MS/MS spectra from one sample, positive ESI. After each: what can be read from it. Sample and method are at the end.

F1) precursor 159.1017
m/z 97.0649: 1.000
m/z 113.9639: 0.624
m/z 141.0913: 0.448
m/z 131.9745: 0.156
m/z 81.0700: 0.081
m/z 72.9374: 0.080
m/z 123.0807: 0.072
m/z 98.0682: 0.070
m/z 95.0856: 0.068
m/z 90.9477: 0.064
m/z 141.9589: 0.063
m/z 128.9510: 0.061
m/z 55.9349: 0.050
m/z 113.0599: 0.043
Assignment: Likely formula C8H14O3 ([M+H]+, ion C8H15O3+). Confidence 0.96. tR 0.7 min.
Fragment ions: 141.0913 C8H13O2+ | 123.0807 C8H11O+ | 113.0599 C6H9O2+ | 97.0649 C6H9O+ | 95.0856 C7H11+ | 81.0700 C6H9+

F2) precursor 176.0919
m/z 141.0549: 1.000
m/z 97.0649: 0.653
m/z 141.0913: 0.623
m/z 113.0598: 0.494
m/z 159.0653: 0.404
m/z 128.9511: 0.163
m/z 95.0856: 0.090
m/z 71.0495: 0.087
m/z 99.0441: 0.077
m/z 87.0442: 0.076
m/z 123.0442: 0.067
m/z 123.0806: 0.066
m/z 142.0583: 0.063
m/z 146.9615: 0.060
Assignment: Composition C7H14NO4+; not identified further. Confidence 0.95. tR 0.8 min.
Fragment ions: 159.0653 C7H11O4+ | 141.0549 C7H9O3+ | 123.0442 C7H7O2+ | 113.0598 C6H9O2+ | 99.0441 C5H7O2+ | 97.0649 C6H9O+ | 87.0442 C4H7O2+ | 71.0495 C4H7O+

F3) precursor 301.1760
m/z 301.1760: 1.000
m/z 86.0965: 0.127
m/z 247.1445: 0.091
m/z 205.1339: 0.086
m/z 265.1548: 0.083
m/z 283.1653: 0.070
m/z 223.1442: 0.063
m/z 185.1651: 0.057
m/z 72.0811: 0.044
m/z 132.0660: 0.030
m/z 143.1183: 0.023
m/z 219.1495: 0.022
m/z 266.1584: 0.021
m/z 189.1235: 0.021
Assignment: Composition C14H25N2O5+; not identified further. Confidence 0.98. tR 0.8 min.
Fragment ions: 301.1760 precursor | 283.1653 C14H23N2O4+ | 265.1548 C14H21N2O3+ | 247.1445 C14H19N2O2+ | 223.1442 C12H19N2O2+ | 219.1495 C13H19N2O+ | 205.1339 C12H17N2O+ | 189.1235 C8H17N2O3+ | 185.1651 C10H21N2O+ | 143.1183 C7H15N2O+ | 132.0660 C5H10NO3+ | 86.0965 C5H12N+ | 72.0811 C4H10N+

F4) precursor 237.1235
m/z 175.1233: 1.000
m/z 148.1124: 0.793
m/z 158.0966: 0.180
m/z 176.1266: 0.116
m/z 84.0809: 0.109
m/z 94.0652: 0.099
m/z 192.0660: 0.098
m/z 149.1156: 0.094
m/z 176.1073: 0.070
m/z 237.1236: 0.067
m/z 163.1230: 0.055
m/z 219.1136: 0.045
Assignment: Composition C12H17N2O3+; not identified further. Confidence 1.00. tR 0.9 min.
Fragment ions: 237.1236 precursor | 219.1136 C12H15N2O2+ | 192.0660 C10H10NO3+ | 176.1073 C11H14NO+ | 175.1233 C11H15N2+ | 163.1230 C10H15N2+ | 158.0966 C11H12N+ | 148.1124 C10H14N+ | 94.0652 C6H8N+ | 84.0809 C5H10N+
Structure candidates for C12H18N2O4 [M+H-H2O]+, most likely first: pyrraline, NC(CCCCn1c(C=O)ccc1CO)C(=O)O: 25% | none of these: 75%

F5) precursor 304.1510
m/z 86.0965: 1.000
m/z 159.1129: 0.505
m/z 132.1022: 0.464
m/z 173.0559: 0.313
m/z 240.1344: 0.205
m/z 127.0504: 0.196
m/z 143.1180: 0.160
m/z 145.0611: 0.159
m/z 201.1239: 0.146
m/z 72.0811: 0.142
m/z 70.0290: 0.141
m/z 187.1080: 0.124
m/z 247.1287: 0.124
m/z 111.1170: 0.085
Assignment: Likely formula C12H21N3O6 ([M+H]+, ion C12H22N3O6+). Confidence 0.98. tR 0.9 min.
Fragment ions: 247.1287 C10H19N2O5+ | 240.1344 C11H18N3O3+ | 201.1239 C9H17N2O3+ | 187.1080 C8H15N2O3+ | 173.0559 C6H9N2O4+ | 159.1129 C7H15N2O2+ | 145.0611 C5H9N2O3+ | 143.1180 C7H15N2O+ | 132.1022 C6H14NO2+ | 127.0504 C5H7N2O2+ | 111.1170 C8H15+ | 86.0965 C5H12N+ | 72.0811 C4H10N+ | 70.0290 C3H4NO+
Structure candidates for C12H21N3O6 [M+H]+, most likely first: Asp-Gly-Ile, CCC(C)C(NC(=O)CNC(=O)C(N)CC(=O)O)C(=O)O: 12% | Asp-Gly-Leu, CC(C)CC(NC(=O)CNC(=O)C(N)CC(=O)O)C(=O)O: 5% | Gly-Asp-Ile, CCC(C)C(NC(=O)C(CC(=O)O)NC(=O)CN)C(=O)O: 3% | none of these: 80%

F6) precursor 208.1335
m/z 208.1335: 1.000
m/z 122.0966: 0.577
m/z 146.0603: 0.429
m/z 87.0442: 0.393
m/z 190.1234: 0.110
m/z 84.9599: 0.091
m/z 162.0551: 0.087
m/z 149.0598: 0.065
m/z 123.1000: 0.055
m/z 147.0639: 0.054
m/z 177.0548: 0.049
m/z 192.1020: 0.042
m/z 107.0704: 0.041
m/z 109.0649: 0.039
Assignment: Composition C12H18NO2+; not identified further. Confidence 0.98. tR 0.9 min.
Fragment ions: 208.1335 precursor | 192.1020 C11H14NO2+ | 190.1234 C12H16NO+ | 149.0598 C9H9O2+ | 146.0603 C9H8NO+ | 122.0966 C8H12N+ | 109.0649 C7H9O+ | 87.0442 C4H7O2+
Structure candidates for C12H18NO2 [M]+, most likely first: 4-(2,4,6-trimethylpyridin-1-ium-1-yl)butanoic acid, Cc1cc(C)[n+](CCCC(=O)O)c(C)c1: 21% | none of these: 79%

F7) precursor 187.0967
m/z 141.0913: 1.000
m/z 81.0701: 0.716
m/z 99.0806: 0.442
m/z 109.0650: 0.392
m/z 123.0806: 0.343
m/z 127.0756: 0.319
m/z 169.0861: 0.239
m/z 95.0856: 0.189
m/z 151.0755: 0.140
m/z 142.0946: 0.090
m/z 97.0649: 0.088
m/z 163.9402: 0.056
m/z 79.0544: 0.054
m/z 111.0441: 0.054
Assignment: Likely formula C9H14O4 ([M+H]+, ion C9H15O4+). Confidence 0.97. tR 0.9 min.
Fragment ions: 169.0861 C9H13O3+ | 151.0755 C9H11O2+ | 141.0913 C8H13O2+ | 127.0756 C7H11O2+ | 123.0806 C8H11O+ | 111.0441 C6H7O2+ | 109.0650 C7H9O+ | 99.0806 C6H11O+ | 97.0649 C6H9O+ | 95.0856 C7H11+ | 81.0701 C6H9+ | 79.0544 C6H7+

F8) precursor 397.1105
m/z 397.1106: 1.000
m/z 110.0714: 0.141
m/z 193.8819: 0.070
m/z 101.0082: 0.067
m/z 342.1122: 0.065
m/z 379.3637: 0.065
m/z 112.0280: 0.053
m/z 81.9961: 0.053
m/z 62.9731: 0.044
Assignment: Not annotated. tR 0.9 min.

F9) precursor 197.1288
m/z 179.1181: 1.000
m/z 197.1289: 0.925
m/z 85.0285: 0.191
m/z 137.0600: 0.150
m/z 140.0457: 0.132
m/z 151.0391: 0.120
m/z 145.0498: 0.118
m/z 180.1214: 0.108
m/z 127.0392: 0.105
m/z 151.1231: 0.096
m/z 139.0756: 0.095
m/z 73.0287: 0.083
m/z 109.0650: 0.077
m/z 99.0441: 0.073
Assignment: The ion is best explained as C10H17N2O2+. tR 0.9 min.
Fragment ions: 197.1289 precursor | 179.1181 C10H15N2O+ | 151.1231 C9H15N2+ | 139.0756 C8H11O2+ | 137.0600 C8H9O2+ | 109.0650 C7H9O+ | 99.0441 C5H7O2+ | 85.0285 C4H5O2+ | 73.0287 C3H5O2+

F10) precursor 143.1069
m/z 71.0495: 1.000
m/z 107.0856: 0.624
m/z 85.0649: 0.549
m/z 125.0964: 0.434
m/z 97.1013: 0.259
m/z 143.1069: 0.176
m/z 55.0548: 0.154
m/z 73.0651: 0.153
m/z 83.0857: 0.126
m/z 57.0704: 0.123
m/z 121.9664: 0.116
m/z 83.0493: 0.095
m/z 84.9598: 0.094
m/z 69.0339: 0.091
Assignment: Composition C8H15O2+; not identified further. Confidence 1.00. tR 0.9 min.
Fragment ions: 143.1069 precursor | 125.0964 C8H13O+ | 107.0856 C8H11+ | 97.1013 C7H13+ | 85.0649 C5H9O+ | 83.0857 C6H11+ | 83.0493 C5H7O+ | 73.0651 C4H9O+ | 71.0495 C4H7O+ | 69.0339 C4H5O+ | 57.0704 C4H9+ | 55.0548 C4H7+

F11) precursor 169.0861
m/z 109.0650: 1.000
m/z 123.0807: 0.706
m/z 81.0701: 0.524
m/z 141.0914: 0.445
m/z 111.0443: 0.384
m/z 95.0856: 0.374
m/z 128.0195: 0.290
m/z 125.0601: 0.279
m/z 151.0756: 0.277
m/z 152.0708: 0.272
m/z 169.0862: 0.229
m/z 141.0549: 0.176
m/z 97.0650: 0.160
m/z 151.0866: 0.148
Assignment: Composition C9H13O3+; not identified further. Confidence 1.00. tR 1.0 min.
Fragment ions: 169.0862 precursor | 151.0756 C9H11O2+ | 141.0914 C8H13O2+ | 141.0549 C7H9O3+ | 125.0601 C7H9O2+ | 123.0807 C8H11O+ | 111.0443 C6H7O2+ | 109.0650 C7H9O+ | 97.0650 C6H9O+ | 95.0856 C7H11+ | 81.0701 C6H9+

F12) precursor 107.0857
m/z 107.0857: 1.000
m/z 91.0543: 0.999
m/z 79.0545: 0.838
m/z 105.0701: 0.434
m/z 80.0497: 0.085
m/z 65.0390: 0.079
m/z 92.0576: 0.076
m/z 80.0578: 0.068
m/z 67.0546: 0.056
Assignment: Composition C8H11+; not identified further. Confidence 1.00. tR 1.0 min.
Fragment ions: 107.0857 precursor | 91.0543 C7H7+ | 79.0545 C6H7+ | 67.0546 C5H7+ | 65.0390 C5H5+

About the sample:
Source: Homo sapiens
Mass spectrometer: Q Exactive
Study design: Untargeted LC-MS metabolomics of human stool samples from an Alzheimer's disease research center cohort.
Sample: material: stool
Study: U19 Stanford ADRC Samples
